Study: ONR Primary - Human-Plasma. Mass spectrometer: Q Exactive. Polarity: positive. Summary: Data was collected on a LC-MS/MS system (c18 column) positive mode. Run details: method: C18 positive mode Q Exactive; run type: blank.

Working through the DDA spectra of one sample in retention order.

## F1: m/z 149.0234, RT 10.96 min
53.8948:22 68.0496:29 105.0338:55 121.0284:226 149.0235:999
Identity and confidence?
Ion formula C8H5O3+; adduct and structure open.
Peaks: 105.0338 C7H5O+ (loss of CO2) | 121.0284 C7H5O2+ (loss of CO) | 149.0235 C8H5O3+ (precursor)

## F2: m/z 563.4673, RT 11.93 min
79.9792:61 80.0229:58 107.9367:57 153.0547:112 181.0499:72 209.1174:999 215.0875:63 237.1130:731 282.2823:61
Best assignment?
Ion formula C35H63O5+; adduct and structure open.
Peaks: 153.0547 C8H9O3+ | 181.0499 C9H9O4+ | 209.1174 C12H17O3+ | 237.1130 C13H17O4+

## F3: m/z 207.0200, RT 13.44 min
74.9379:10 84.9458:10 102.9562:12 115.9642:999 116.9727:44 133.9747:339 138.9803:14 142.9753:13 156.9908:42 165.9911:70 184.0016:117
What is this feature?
No annotation.
